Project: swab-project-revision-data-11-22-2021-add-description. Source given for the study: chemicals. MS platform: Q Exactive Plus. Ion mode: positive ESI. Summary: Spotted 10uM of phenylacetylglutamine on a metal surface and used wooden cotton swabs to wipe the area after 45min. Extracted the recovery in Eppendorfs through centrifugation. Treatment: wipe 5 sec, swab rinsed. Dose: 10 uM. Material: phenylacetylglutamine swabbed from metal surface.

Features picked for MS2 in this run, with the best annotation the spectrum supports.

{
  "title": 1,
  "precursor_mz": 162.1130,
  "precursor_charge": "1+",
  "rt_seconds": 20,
  "data": [[162.1124,1000,"C7H16NO3+ (precursor)"],[103.0393,372,"C4H7O3+ (C3H9N lost)"],[60.0815,290,"C3H10N+ protonated trimethylamine"],[85.0289,145,"C4H5O2+ acylcarnitine marker"],[102.0917,123,"C5H12NO+ (C2H4O2 lost)"],[105.0338,58],[70.0658,31],[144.0444,25],[116.0497,20],[57.0342,18,"C3H5O+ (C4H11NO2 lost)"],[58.0661,7],[134.0600,6],[120.0313,5]]
}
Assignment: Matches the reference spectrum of Carnitine. Formula C7H15NO3, ion [M+H]+, structure C[N+](C)(C)CC(O)CC(=O)[O-].

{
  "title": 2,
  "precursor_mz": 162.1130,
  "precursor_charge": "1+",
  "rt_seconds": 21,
  "data": [[162.1124,1000,"C7H16NO3+ (precursor)"],[103.0393,367,"C4H7O3+ (C3H9N lost)"],[60.0815,273,"C3H10N+ protonated trimethylamine"],[85.0289,131,"C4H5O2+ acylcarnitine marker"],[102.0917,111,"C5H12NO+ (C2H4O2 lost)"],[105.0338,68],[144.0444,31],[70.0658,24],[116.0496,22],[57.0342,14,"C3H5O+ (C4H11NO2 lost)"],[134.0606,7],[58.0657,7],[120.0311,6]]
}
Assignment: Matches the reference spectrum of Carnitine. Formula C7H15NO3, ion [M+H]+, structure C[N+](C)(C)CC(O)CC(=O)[O-]. Belongs to Organic nitrogen compounds > Organonitrogen compounds.

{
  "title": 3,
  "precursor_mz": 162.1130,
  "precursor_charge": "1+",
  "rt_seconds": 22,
  "data": [[162.1124,1000,"C7H16NO3+ (precursor)"],[103.0393,379,"C4H7O3+ (C3H9N lost)"],[60.0815,289,"C3H10N+ protonated trimethylamine"],[85.0289,143,"C4H5O2+ acylcarnitine marker"],[102.0917,121,"C5H12NO+ (C2H4O2 lost)"],[105.0338,91],[144.0444,36],[116.0496,26],[70.0657,25],[57.0342,18,"C3H5O+ (C4H11NO2 lost)"],[134.0602,8],[58.0656,7],[148.0260,7]]
}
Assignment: [M+H]+, C7H15NO3, C[N+](C)(C)CC(O)CC(=O)[O-], Carnitine [level 2]. Belongs to Organic nitrogen compounds > Organonitrogen compounds.

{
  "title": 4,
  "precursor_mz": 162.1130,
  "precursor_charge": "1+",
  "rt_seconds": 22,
  "data": [[162.1123,1000,"C7H16NO3+ (precursor)"],[103.0393,371,"C4H7O3+ (C3H9N lost)"],[60.0815,276,"C3H10N+ protonated trimethylamine"],[85.0289,138,"C4H5O2+ acylcarnitine marker"],[105.0338,126],[102.0917,119,"C5H12NO+ (C2H4O2 lost)"],[144.0444,50],[116.0496,39],[70.0657,25],[57.0342,14,"C3H5O+ (C4H11NO2 lost)"],[134.0600,11],[58.0655,8],[120.0312,7],[148.0263,7],[74.0606,6],[106.0655,5],[139.0293,5],[145.0398,5]]
}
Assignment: [M+H]+, C7H15NO3, C[N+](C)(C)CC(O)CC(=O)[O-], Carnitine [level 2]

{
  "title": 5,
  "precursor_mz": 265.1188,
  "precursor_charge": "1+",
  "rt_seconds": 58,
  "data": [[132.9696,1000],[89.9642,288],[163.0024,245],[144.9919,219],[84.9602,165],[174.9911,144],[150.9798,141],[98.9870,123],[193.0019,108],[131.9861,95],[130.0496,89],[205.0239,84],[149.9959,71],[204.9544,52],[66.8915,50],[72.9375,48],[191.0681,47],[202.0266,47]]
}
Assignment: No annotation.

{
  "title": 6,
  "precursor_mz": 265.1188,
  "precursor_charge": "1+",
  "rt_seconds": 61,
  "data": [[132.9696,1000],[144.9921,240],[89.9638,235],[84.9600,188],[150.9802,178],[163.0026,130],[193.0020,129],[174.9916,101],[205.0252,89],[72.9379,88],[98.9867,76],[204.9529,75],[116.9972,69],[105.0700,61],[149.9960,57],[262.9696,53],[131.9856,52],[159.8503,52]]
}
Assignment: Not annotated.

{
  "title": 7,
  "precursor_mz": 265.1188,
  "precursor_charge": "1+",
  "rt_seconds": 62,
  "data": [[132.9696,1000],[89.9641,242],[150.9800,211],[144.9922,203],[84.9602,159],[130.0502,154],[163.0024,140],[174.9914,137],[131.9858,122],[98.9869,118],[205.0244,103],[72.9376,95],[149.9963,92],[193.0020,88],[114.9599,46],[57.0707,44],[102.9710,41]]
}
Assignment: Unassigned.

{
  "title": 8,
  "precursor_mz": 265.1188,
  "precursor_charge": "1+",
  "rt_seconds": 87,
  "data": [[130.0500,1000,"C5H8NO3+ (C8H9NO lost)"],[84.0449,561,"C4H6NO+ (C9H11NO3 lost)"],[91.0547,388,"C7H7+ (C6H10N2O4 lost)"],[132.9695,368],[129.0660,147,"C5H9N2O2+ (C8H8O2 lost)"],[136.0756,127,"C8H10NO+ (C5H7NO3 lost)"],[163.0022,94],[89.9643,93],[144.9922,85],[147.0768,81,"C5H11N2O3+ (C8H6O lost)"],[84.9601,79],[83.0609,71,"C4H7N2+ (C9H10O4 lost)"],[98.9868,55],[150.9800,53],[81.0704,50],[174.9914,45],[101.0713,36,"C4H9N2O+ (C9H8O3 lost)"],[131.9855,35]]
}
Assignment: C13H16N2O4, [M+H]+: Phenylacetylglutamine or an isomer (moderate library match). NC(=O)CCC(NC(=O)Cc1ccccc1)C(=O)O
